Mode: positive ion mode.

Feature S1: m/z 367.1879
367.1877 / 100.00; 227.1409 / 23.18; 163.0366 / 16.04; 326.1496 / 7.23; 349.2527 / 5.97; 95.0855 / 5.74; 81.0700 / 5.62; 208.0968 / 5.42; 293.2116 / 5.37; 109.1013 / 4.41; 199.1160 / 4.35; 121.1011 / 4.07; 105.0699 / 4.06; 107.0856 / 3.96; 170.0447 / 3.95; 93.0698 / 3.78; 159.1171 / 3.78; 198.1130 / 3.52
Likely formula C21H28O4 ([M+Na]+, ion C21H28NaO4+). (p = 0.91). RT 341 s.
Peaks:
- 367.1877 = precursor
- 326.1496 = C18H23NaO4+•
- 227.1409 = C14H20NaO+ loss of C7H8O3
- 163.0366 = C7H8NaO3+
- 159.1171 = C12H15+
- 121.1011 = C9H13+
- 109.1013 = C8H13+
- 107.0856 = C8H11+
- 105.0699 = C8H9+
- 95.0855 = C7H11+
- 93.0698 = C7H9+
- 81.0700 = C6H9+

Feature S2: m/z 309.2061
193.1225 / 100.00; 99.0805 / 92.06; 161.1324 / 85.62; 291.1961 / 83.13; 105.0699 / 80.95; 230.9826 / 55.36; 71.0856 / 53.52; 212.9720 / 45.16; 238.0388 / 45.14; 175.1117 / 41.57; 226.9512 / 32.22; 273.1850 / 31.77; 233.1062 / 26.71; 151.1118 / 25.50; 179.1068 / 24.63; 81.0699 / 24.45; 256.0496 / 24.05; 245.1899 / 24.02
Composition C18H29O4+; not identified further. (p = 0.98). RT 357 s.
Peaks:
- 291.1961 = C18H27O3+ loss of H2O
- 273.1850 = C18H25O2+ loss of 2 H2O
- 245.1899 = C17H25O+ loss of CH2O2 + H2O
- 193.1225 = C12H17O2+ loss of C6H12O2
- 179.1068 = C11H15O2+ loss of C7H14O2
- 175.1117 = C12H15O+ loss of C6H14O3
- 161.1324 = C12H17+ loss of C6H12O4
- 151.1118 = C10H15O+ loss of C8H14O3
- 105.0699 = C8H9+
- 99.0805 = C6H11O+
- 81.0699 = C6H9+
- 71.0856 = C5H11+

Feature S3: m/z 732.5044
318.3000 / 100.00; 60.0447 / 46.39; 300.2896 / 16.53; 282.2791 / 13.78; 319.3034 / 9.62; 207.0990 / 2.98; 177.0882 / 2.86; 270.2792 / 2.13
Unassigned. RT 354 s.

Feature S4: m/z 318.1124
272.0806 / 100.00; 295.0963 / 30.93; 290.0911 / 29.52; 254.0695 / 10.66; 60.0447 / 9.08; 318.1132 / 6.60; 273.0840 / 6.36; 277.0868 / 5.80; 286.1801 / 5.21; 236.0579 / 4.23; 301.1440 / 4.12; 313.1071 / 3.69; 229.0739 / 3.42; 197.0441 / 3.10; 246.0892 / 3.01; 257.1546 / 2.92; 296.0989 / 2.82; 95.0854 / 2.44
No confident match or formula. RT 349 s.

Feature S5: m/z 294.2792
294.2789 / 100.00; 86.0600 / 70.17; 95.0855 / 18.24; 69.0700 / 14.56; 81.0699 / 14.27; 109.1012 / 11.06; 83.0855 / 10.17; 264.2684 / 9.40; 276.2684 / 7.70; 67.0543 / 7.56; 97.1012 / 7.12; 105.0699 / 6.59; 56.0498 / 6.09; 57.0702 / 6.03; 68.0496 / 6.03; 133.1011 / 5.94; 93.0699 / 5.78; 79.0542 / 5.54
Composition C19H36NO+; not identified further. (p = 0.99). RT 363 s.
Peaks:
- 294.2789 = precursor
- 276.2684 = C19H34N+ loss of H2O
- 264.2684 = C18H34N+ loss of CH2O
- 133.1011 = C10H13+ loss of C9H23NO
- 109.1012 = C8H13+ loss of C11H23NO
- 105.0699 = C8H9+ loss of C11H27NO
- 97.1012 = C7H13+ loss of C12H23NO
- 95.0855 = C7H11+ loss of C12H25NO
- 93.0699 = C7H9+
- 86.0600 = C4H8NO+
- 83.0855 = C6H11+
- 81.0699 = C6H9+
- 79.0542 = C6H7+
- 69.0700 = C5H9+
- 68.0496 = C4H6N+
- 67.0543 = C5H7+
- 57.0702 = C4H9+
- 56.0498 = C3H6N+

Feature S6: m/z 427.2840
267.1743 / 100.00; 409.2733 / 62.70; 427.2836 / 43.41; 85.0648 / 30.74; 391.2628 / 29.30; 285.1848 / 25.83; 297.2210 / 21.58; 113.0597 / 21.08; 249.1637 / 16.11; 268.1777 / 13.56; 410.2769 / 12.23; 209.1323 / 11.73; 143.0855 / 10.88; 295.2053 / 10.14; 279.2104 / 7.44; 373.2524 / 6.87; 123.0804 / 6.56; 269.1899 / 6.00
Composition C27H39O4+; not identified further. (p = 0.99). RT 350 s.
Peaks:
- 427.2836 = precursor
- 409.2733 = C27H37O3+ loss of H2O
- 391.2628 = C27H35O2+ loss of 2 H2O
- 373.2524 = C27H33O+ loss of 3 H2O
- 297.2210 = C21H29O+ loss of C6H10O3
- 295.2053 = C21H27O+ loss of C6H12O3
- 285.1848 = C19H25O2+ loss of C8H14O2
- 279.2104 = C21H27+ loss of C6H12O4
- 269.1899 = C19H25O+ loss of C8H14O3
- 267.1743 = C19H23O+ loss of C8H16O3
- 249.1637 = C19H21+ loss of C8H18O4
- 209.1323 = C16H17+
- 143.0855 = C11H11+
- 123.0804 = C8H11O+
- 113.0597 = C6H9O2+
- 85.0648 = C5H9O+

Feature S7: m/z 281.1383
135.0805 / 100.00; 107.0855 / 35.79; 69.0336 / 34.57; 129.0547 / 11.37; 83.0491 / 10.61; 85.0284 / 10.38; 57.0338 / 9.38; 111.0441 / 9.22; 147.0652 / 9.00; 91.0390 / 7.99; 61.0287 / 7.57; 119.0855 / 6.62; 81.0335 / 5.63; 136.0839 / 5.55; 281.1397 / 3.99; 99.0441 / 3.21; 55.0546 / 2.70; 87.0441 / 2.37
Composition C15H21O5+; not identified further. (p = 1.00). RT 345 s.
Possible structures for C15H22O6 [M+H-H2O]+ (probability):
- Cc1ccc(C2OC(CO)C(O)C(C(O)CO)O2)cc1C (0.27)
- Cc1ccc(C2OCC(O)C(C(O)C(O)CO)O2)cc1C (0.09)
- Cc1ccc(C2OCC(O)C(C(O)C(O)CO)O2)c(C)c1 (0.07)
- not listed (0.57)
Peaks:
- 281.1397 = precursor
- 147.0652 = C6H11O4+ loss of C9H10O
- 135.0805 = C9H11O+ loss of C6H10O4
- 129.0547 = C6H9O3+ loss of C9H12O2
- 119.0855 = C9H11+ loss of C6H10O5
- 111.0441 = C6H7O2+ loss of C9H14O3
- 107.0855 = C8H11+ loss of C7H10O5
- 91.0390 = C3H7O3+ loss of C12H14O2
- 85.0284 = C4H5O2+ loss of C11H16O3
- 83.0491 = C5H7O+ loss of C10H14O4
- 81.0335 = C5H5O+
- 69.0336 = C4H5O+
- 61.0287 = C2H5O2+
- 57.0338 = C3H5O+

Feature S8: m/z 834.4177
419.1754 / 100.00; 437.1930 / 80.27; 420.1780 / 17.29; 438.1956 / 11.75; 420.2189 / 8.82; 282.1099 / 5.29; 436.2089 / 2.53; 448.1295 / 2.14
No annotation. RT 350 s.

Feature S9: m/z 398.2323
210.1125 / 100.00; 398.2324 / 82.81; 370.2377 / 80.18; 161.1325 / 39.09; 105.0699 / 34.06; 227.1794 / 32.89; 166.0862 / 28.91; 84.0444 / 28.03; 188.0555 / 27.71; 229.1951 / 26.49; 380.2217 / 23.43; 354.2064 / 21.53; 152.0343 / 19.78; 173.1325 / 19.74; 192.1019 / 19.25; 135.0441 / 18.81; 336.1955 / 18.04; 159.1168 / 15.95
Composition C24H32NO4+; not identified further. (p = 1.00). RT 354 s.
Peaks:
- 398.2324 = precursor
- 380.2217 = C24H30NO3+ loss of H2O
- 370.2377 = C23H32NO3+ loss of CO
- 354.2064 = C22H28NO3+ loss of C2H4O
- 336.1955 = C22H26NO2+ loss of C2H6O2
- 229.1951 = C17H25+ loss of C7H7NO4
- 227.1794 = C17H23+ loss of C7H9NO4
- 210.1125 = C11H16NO3+ loss of C13H16O
- 192.1019 = C11H14NO2+
- 173.1325 = C13H17+
- 166.0862 = C9H12NO2+
- 161.1325 = C12H17+
- 159.1168 = C12H15+
- 152.0343 = C7H6NO3+
- 135.0441 = C8H7O2+
- 105.0699 = C8H9+
- 84.0444 = C4H6NO+

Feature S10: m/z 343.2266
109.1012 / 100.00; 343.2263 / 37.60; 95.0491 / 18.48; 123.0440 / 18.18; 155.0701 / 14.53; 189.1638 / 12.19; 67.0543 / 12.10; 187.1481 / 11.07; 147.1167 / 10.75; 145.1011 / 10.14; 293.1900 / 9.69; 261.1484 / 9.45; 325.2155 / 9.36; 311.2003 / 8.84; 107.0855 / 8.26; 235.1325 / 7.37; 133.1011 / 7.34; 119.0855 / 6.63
Composition C22H31O3+; not identified further. (p = 1.00). RT 347 s.
Peaks:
- 343.2263 = precursor
- 325.2155 = C22H29O2+ loss of H2O
- 311.2003 = C21H27O2+ loss of CH4O
- 293.1900 = C21H25O+ loss of CH6O2
- 261.1484 = C16H21O3+ loss of C6H10
- 235.1325 = C14H19O3+ loss of C8H12
- 189.1638 = C14H21+ loss of C8H10O3
- 187.1481 = C14H19+ loss of C8H12O3
- 155.0701 = C8H11O3+ loss of C14H20
- 147.1167 = C11H15+ loss of C11H16O3
- 145.1011 = C11H13+ loss of C11H18O3
- 133.1011 = C10H13+
- 123.0440 = C7H7O2+
- 119.0855 = C9H11+
- 109.1012 = C8H13+
- 107.0855 = C8H11+
- 95.0491 = C6H7O+
- 67.0543 = C5H7+

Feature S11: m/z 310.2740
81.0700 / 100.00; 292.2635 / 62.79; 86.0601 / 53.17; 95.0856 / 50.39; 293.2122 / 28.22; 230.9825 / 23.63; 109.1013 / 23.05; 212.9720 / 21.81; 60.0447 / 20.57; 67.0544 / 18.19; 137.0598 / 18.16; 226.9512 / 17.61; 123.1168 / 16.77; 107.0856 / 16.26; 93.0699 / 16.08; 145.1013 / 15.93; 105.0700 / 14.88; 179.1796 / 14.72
Composition C19H36NO2+; not identified further. (p = 1.00). RT 352 s.
Peaks:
- 292.2635 = C19H34NO+ loss of H2O
- 179.1796 = C13H23+ loss of C6H13NO2
- 145.1013 = C11H13+ loss of C8H23NO2
- 137.0598 = C8H9O2+ loss of C11H27N
- 123.1168 = C9H15+ loss of C10H21NO2
- 109.1013 = C8H13+
- 107.0856 = C8H11+
- 105.0700 = C8H9+
- 95.0856 = C7H11+
- 93.0699 = C7H9+
- 86.0601 = C4H8NO+
- 81.0700 = C6H9+
- 67.0544 = C5H7+
- 60.0447 = C2H6NO+

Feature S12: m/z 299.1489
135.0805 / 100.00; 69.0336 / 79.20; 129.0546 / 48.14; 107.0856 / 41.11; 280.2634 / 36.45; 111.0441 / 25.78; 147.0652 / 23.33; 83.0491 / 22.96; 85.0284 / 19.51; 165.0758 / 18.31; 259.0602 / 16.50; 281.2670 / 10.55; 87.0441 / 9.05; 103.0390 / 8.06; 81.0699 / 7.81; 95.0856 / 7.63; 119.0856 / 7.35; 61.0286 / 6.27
Likely formula C15H22O6 ([M+H]+, ion C15H23O6+). (p = 0.96). RT 345 s.
Possible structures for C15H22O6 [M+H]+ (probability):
- Cc1ccc(C2OCC(O)C(C(O)C(O)CO)O2)cc1C (0.14)
- Cc1ccc(C2OC(CO)C(O)C(C(O)CO)O2)cc1C (0.11)
- Cc1ccc(C2OCC(O)C(C(O)C(O)CO)O2)c(C)c1 (0.05)
- not listed (0.70)
Peaks:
- 165.0758 = C6H13O5+ loss of C9H10O
- 147.0652 = C6H11O4+ loss of C9H12O2
- 135.0805 = C9H11O+ loss of C6H12O5
- 129.0546 = C6H9O3+ loss of C9H14O3
- 119.0856 = C9H11+ loss of C6H12O6
- 111.0441 = C6H7O2+ loss of C9H16O4
- 107.0856 = C8H11+ loss of C7H12O6
- 103.0390 = C4H7O3+ loss of C11H16O3
- 95.0856 = C7H11+
- 87.0441 = C4H7O2+
- 85.0284 = C4H5O2+
- 83.0491 = C5H7O+
- 81.0699 = C6H9+
- 69.0336 = C4H5O+
- 61.0286 = C2H5O2+

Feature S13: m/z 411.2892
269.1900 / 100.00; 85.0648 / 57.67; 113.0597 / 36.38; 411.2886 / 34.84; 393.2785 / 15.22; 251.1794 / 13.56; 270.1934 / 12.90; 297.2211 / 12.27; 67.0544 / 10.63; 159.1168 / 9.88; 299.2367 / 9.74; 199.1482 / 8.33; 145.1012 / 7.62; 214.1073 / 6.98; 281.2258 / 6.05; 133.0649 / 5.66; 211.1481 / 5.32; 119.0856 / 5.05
Composition C27H39O3+; not identified further. (p = 1.00). RT 344 s.
Peaks:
- 411.2886 = precursor
- 393.2785 = C27H37O2+ loss of H2O
- 299.2367 = C21H31O+ loss of C6H8O2
- 297.2211 = C21H29O+ loss of C6H10O2
- 281.2258 = C21H29+ loss of C6H10O3
- 269.1900 = C19H25O+ loss of C8H14O2
- 251.1794 = C19H23+ loss of C8H16O3
- 211.1481 = C16H19+
- 199.1482 = C15H19+
- 159.1168 = C12H15+
- 145.1012 = C11H13+
- 133.0649 = C9H9O+
- 119.0856 = C9H11+
- 113.0597 = C6H9O2+
- 85.0648 = C5H9O+
- 67.0544 = C5H7+

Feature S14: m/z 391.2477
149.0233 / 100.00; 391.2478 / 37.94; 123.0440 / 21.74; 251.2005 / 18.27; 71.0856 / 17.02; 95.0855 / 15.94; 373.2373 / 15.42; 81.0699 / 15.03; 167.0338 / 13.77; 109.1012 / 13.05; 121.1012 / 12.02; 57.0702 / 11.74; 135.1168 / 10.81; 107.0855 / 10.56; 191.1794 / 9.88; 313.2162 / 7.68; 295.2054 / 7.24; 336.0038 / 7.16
Composition C23H35O5+; not identified further. (p = 0.99). RT 347 s.
Peaks:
- 391.2478 = precursor
- 373.2373 = C23H33O4+ loss of H2O
- 313.2162 = C21H29O2+ loss of C2H6O3
- 295.2054 = C21H27O+ loss of C2H8O4
- 251.2005 = C16H27O2+ loss of C7H8O3
- 191.1794 = C14H23+
- 167.0338 = C8H7O4+
- 149.0233 = C8H5O3+
- 135.1168 = C10H15+
- 123.0440 = C7H7O2+
- 121.1012 = C9H13+
- 109.1012 = C8H13+
- 107.0855 = C8H11+
- 95.0855 = C7H11+
- 81.0699 = C6H9+
- 71.0856 = C5H11+
- 57.0702 = C4H9+

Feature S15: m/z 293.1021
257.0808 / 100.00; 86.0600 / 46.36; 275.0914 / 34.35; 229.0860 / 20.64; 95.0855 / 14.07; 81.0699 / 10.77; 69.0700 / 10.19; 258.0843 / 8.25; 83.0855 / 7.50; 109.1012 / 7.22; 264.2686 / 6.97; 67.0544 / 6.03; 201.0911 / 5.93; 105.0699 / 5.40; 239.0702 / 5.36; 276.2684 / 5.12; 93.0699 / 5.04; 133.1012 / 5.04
Likely formula C15H16O6 ([M+H]+, ion C15H17O6+). (p = 0.96). RT 361 s.
Peaks:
- 275.0914 = C15H15O5+ loss of H2O
- 257.0808 = C15H13O4+ loss of 2 H2O
- 239.0702 = C15H11O3+ loss of 3 H2O
- 229.0860 = C14H13O3+ loss of CH2O2 + H2O
- 201.0911 = C13H13O2+ loss of C2H4O4
- 133.1012 = C10H13+ loss of C5H4O6
- 109.1012 = C8H13+ loss of C7H4O6
- 105.0699 = C8H9+ loss of C7H8O6
- 95.0855 = C7H11+ loss of C8H6O6
- 93.0699 = C7H9+
- 83.0855 = C6H11+
- 81.0699 = C6H9+
- 69.0700 = C5H9+
- 67.0544 = C5H7+

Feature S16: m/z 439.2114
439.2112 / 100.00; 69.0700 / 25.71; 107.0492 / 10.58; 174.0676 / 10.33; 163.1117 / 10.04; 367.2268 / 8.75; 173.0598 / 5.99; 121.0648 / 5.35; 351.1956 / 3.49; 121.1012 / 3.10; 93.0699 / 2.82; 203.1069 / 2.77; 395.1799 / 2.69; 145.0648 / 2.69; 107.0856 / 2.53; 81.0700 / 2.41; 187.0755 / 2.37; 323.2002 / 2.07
Likely formula C26H30O6 ([M+H]+, ion C26H31O6+). (p = 0.92). RT 365 s.
Possible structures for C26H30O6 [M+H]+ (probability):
- CCC(C)C=CC=CC=CC(=O)C=C(O)C1=C2CC3=C(COC(C)C3)C(=O)C2(C)OC1=O (in silico) (0.10)
- not listed (0.90)
Peaks:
- 439.2112 = precursor
- 367.2268 = C24H31O3+ loss of C2O3
- 351.1956 = C23H27O3+ loss of C3H4O3
- 323.2002 = C22H27O2+ loss of C4H4O4
- 203.1069 = C13H15O2+
- 187.0755 = C12H11O2+
- 174.0676 = C11H10O2+•
- 173.0598 = C11H9O2+
- 163.1117 = C11H15O+
- 145.0648 = C10H9O+
- 121.1012 = C9H13+
- 121.0648 = C8H9O+
- 107.0856 = C8H11+
- 107.0492 = C7H7O+
- 93.0699 = C7H9+
- 81.0700 = C6H9+
- 69.0700 = C5H9+

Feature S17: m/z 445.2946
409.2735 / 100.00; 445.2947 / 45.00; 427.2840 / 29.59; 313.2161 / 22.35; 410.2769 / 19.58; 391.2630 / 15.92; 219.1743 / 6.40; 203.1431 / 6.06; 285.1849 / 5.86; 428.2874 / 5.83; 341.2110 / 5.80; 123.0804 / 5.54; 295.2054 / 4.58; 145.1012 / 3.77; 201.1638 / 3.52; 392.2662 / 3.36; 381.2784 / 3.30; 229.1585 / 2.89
Composition C27H41O5+; not identified further. (p = 1.00). RT 351 s.
Peaks:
- 445.2947 = precursor
- 427.2840 = C27H39O4+ loss of H2O
- 409.2735 = C27H37O3+ loss of 2 H2O
- 391.2630 = C27H35O2+ loss of 3 H2O
- 341.2110 = C22H29O3+ loss of C5H12O2
- 313.2161 = C21H29O2+ loss of C6H12O3
- 295.2054 = C21H27O+ loss of C6H14O4
- 285.1849 = C19H25O2+ loss of C8H16O3
- 219.1743 = C15H23O+
- 203.1431 = C14H19O+
- 123.0804 = C8H11O+

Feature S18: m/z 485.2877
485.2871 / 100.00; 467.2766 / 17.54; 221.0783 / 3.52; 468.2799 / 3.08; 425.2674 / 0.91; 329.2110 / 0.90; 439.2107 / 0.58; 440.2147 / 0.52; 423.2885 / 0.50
Likely formula C27H42O6 ([M+Na]+, ion C27H42NaO6+). (p = 0.96). RT 360 s.
Possible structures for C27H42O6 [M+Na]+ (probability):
- 3-dehydroecdysone, CC(C(O)CCC(C)(C)O)C1CCC2(O)C3=CC(=O)C4CC(=O)C(O)CC4(C)C3CCC12C (0.15)
- Podecdysone B, CC(C)(O)CCC(O)C(C)(O)C1CC=C2C3=C(CCC21C)C1(C)CC(O)C(O)CC1C(=O)C3 (0.07)
- shidasterone, CC1(C)CCC(C(C)(O)C2CCC3(O)C4=CC(=O)C5CC(O)C(O)CC5(C)C4CCC23C)O1 (0.06)
- not listed (0.72)
Peaks:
- 485.2871 = precursor
- 467.2766 = C27H40NaO5+ loss of H2O
- 425.2674 = C25H38NaO4+ loss of C2H4O2
- 329.2110 = C21H29O3+ loss of C6H13NaO3
- 221.0783 = C10H14NaO4+

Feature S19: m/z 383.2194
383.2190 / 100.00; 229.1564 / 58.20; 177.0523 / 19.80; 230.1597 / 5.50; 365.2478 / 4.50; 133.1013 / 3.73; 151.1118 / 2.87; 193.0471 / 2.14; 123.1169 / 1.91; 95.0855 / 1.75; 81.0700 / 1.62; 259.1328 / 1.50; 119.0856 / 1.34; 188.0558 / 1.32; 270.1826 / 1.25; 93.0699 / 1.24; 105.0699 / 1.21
Likely formula C22H32O4 ([M+Na]+, ion C22H32NaO4+). Likely class: Prenol lipids. (p = 0.94). RT 365 s.
Peaks:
- 383.2190 = precursor
- 229.1564 = C14H22NaO+ loss of C8H10O3
- 177.0523 = C8H10NaO3+
- 151.1118 = C10H15O+
- 133.1013 = C10H13+

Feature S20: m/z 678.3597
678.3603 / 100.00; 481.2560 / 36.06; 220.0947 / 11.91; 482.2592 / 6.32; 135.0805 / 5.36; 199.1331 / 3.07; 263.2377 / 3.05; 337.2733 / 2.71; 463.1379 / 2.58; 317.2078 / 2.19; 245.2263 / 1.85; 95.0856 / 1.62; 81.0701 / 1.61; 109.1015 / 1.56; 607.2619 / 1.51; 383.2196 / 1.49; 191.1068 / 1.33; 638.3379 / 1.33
No annotation. RT 365 s.

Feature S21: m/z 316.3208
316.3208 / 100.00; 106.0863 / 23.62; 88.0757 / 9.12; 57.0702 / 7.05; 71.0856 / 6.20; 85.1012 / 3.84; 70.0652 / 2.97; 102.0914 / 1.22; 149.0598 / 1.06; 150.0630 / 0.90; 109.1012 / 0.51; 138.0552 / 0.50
Composition C19H42NO2+; not identified further. (p = 1.00). RT 356 s.
Peaks:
- 316.3208 = precursor
- 85.1012 = C6H13+
- 71.0856 = C5H11+
- 57.0702 = C4H9+

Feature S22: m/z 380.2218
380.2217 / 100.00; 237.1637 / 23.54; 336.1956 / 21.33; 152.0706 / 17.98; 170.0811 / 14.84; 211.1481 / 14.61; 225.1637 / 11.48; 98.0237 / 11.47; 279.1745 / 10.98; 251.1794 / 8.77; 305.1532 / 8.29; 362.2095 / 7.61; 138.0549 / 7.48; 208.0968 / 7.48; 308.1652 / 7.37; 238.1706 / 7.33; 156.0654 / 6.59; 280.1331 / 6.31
Composition C24H30NO3+; not identified further. (p = 0.97). RT 355 s.
Peaks:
- 380.2217 = precursor
- 336.1956 = C22H26NO2+ loss of C2H4O
- 308.1652 = C20H22NO2+ loss of C4H8O
- 305.1532 = C21H21O2+ loss of C3H9NO
- 280.1331 = C18H18NO2+ loss of C6H12O
- 279.1745 = C20H23O+ loss of C4H7NO2
- 251.1794 = C19H23+ loss of C5H7NO3
- 237.1637 = C18H21+ loss of C6H9NO3
- 225.1637 = C17H21+ loss of C7H9NO3
- 211.1481 = C16H19+ loss of C8H11NO3
- 208.0968 = C11H14NO3+ loss of C13H16
- 170.0811 = C8H12NO3+
- 156.0654 = C7H10NO3+
- 152.0706 = C8H10NO2+
- 138.0549 = C7H8NO2+
- 98.0237 = C4H4NO2+

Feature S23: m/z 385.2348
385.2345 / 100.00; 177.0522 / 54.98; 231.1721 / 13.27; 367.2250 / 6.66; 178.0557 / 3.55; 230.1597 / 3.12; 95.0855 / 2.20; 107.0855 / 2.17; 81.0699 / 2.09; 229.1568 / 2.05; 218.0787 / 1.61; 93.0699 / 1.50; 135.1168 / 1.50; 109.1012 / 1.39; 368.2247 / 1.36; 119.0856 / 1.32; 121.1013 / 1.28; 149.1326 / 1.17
Likely formula C22H34O4 ([M+Na]+, ion C22H34NaO4+). Likely class: Prenol lipids. (p = 0.93). RT 351 s.
Possible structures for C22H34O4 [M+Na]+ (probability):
- Bicycloalternarene 5, COC1CCC(=O)C(CC2C(C(C)=CCC=C(C)C)CCC2(C)O)=C1O (0.07)
- Tricycloalternarene 11b, COC1CCC2=C(CC3C(C(C)CCCC(C)CO)=CCC3(C)O2)C1=O (0.05)
- Tricycloalternarene 11a, COC1CCC(=O)C2=C1OC1(C)CC=C(C(C)CCCC(C)CO)C1C2 (0.03)
- not listed (0.85)
Peaks:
- 385.2345 = precursor
- 367.2250 = C22H32NaO3+ loss of H2O
- 231.1721 = C14H24NaO+ loss of C8H10O3
- 177.0522 = C8H10NaO3+

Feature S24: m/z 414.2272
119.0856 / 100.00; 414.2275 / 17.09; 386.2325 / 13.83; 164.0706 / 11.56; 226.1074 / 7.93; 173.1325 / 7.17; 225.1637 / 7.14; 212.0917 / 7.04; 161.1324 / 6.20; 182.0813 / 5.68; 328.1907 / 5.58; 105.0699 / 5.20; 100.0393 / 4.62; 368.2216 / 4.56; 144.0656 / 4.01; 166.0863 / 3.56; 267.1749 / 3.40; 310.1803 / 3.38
Composition C24H32NO5+; not identified further. (p = 0.99). RT 353 s.
Peaks:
- 414.2275 = precursor
- 386.2325 = C23H32NO4+ loss of CO
- 368.2216 = C23H30NO3+ loss of CH2O2
- 328.1907 = C20H26NO3+ loss of C4H6O2
- 226.1074 = C11H16NO4+ loss of C13H16O
- 225.1637 = C17H21+ loss of C7H11NO5
- 212.0917 = C10H14NO4+
- 182.0813 = C9H12NO3+
- 173.1325 = C13H17+
- 164.0706 = C9H10NO2+
- 161.1324 = C12H17+
- 144.0656 = C6H10NO3+
- 119.0856 = C9H11+
- 105.0699 = C8H9+
- 100.0393 = C4H6NO2+

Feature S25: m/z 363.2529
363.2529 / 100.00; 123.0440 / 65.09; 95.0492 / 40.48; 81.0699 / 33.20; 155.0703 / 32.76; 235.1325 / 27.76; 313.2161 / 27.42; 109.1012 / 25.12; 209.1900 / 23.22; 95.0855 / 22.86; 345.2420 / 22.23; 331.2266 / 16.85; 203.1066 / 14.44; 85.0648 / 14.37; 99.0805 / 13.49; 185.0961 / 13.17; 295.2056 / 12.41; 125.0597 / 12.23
Composition C22H35O4+; not identified further. Likely class: Prenol lipids. (p = 1.00). RT 350 s.
Peaks:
- 363.2529 = precursor
- 345.2420 = C22H33O3+ loss of H2O
- 331.2266 = C21H31O3+ loss of CH4O
- 313.2161 = C21H29O2+ loss of CH6O2
- 295.2056 = C21H27O+ loss of CH8O3
- 235.1325 = C14H19O3+ loss of C8H16O
- 209.1900 = C14H25O+ loss of C8H10O3
- 203.1066 = C13H15O2+ loss of C9H20O2
- 185.0961 = C13H13O+ loss of C9H22O3
- 155.0703 = C8H11O3+
- 125.0597 = C7H9O2+
- 123.0440 = C7H7O2+
- 109.1012 = C8H13+
- 99.0805 = C6H11O+
- 95.0855 = C7H11+
- 95.0492 = C6H7O+
- 85.0648 = C5H9O+
- 81.0699 = C6H9+

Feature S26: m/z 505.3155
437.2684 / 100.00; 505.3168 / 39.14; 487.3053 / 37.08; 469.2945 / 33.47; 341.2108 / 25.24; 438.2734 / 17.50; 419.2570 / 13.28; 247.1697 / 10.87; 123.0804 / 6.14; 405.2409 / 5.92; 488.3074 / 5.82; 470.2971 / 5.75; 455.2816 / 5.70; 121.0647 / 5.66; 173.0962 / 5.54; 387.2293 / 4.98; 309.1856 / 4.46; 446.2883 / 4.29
Likely formula C29H44O7 ([M+H]+, ion C29H45O7+). (p = 0.91). RT 349 s.
Peaks:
- 505.3168 = precursor
- 487.3053 = C29H43O6+ loss of H2O
- 469.2945 = C29H41O5+ loss of 2 H2O
- 437.2684 = C28H37O4+ loss of CH8O3
- 419.2570 = C28H35O3+ loss of CH10O4
- 341.2108 = C22H29O3+ loss of C7H16O4
- 247.1697 = C16H23O2+
- 173.0962 = C12H13O+
- 123.0804 = C8H11O+
- 121.0647 = C8H9O+

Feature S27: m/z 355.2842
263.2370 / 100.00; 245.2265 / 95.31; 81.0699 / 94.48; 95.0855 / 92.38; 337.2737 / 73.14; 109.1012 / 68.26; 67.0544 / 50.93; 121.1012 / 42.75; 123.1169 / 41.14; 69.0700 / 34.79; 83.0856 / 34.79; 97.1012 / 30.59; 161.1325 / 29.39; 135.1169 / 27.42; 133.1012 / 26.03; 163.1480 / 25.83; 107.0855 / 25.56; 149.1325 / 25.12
Composition C21H39O4+; not identified further. (p = 1.00). RT 363 s.
Peaks:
- 337.2737 = C21H37O3+ loss of H2O
- 263.2370 = C18H31O+ loss of C3H8O3
- 245.2265 = C18H29+ loss of C3H10O4
- 163.1480 = C12H19+ loss of C9H20O4
- 161.1325 = C12H17+ loss of C9H22O4
- 149.1325 = C11H17+
- 135.1169 = C10H15+
- 133.1012 = C10H13+
- 123.1169 = C9H15+
- 121.1012 = C9H13+
- 109.1012 = C8H13+
- 107.0855 = C8H11+
- 97.1012 = C7H13+
- 95.0855 = C7H11+
- 83.0856 = C6H11+
- 81.0699 = C6H9+
- 69.0700 = C5H9+
- 67.0544 = C5H7+

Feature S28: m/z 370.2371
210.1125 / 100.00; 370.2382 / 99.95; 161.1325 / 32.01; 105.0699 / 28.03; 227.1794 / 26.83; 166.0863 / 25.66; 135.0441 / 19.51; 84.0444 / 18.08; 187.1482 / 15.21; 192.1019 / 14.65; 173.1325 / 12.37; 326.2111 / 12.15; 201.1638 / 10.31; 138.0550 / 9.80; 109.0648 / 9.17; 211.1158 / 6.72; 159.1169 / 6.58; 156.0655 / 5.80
Composition C23H32NO3+; not identified further. (p = 0.93). RT 341 s.
Peaks:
- 370.2382 = precursor
- 326.2111 = C21H28NO2+ loss of C2H4O
- 227.1794 = C17H23+ loss of C6H9NO3
- 210.1125 = C11H16NO3+ loss of C12H16
- 201.1638 = C15H21+ loss of C8H11NO3
- 192.1019 = C11H14NO2+ loss of C12H18O
- 187.1482 = C14H19+ loss of C9H13NO3
- 173.1325 = C13H17+ loss of C10H15NO3
- 166.0863 = C9H12NO2+
- 161.1325 = C12H17+
- 159.1169 = C12H15+
- 156.0655 = C7H10NO3+
- 138.0550 = C7H8NO2+
- 135.0441 = C8H7O2+
- 109.0648 = C7H9O+
- 105.0699 = C8H9+
- 84.0444 = C4H6NO+

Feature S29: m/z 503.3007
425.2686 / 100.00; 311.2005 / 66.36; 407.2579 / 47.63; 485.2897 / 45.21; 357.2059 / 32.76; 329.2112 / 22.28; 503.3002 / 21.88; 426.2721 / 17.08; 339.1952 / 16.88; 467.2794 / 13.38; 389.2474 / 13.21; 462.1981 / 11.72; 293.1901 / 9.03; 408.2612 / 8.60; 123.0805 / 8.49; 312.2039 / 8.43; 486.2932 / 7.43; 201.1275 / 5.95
Composition C29H43O7+; not identified further. (p = 0.99). RT 355 s.
Peaks:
- 503.3002 = precursor
- 485.2897 = C29H41O6+ loss of H2O
- 467.2794 = C29H39O5+ loss of 2 H2O
- 425.2686 = C27H37O4+ loss of C2H6O3
- 407.2579 = C27H35O3+ loss of C2H8O4
- 389.2474 = C27H33O2+ loss of C2H10O5
- 357.2059 = C22H29O4+ loss of C7H14O3
- 339.1952 = C22H27O3+ loss of C7H16O4
- 329.2112 = C21H29O3+ loss of C8H14O4
- 311.2005 = C21H27O2+ loss of C8H16O5
- 293.1901 = C21H25O+
- 201.1275 = C14H17O+
- 123.0805 = C8H11O+

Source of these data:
Organism: Alternaria
Mass spectrometer: Q Exactive
Method: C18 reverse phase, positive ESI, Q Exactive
Extract: ethyl acetate
Material: fungal culture extract
Time: 3 weeks
Study: Chemical and Genetic Fungal Diversity
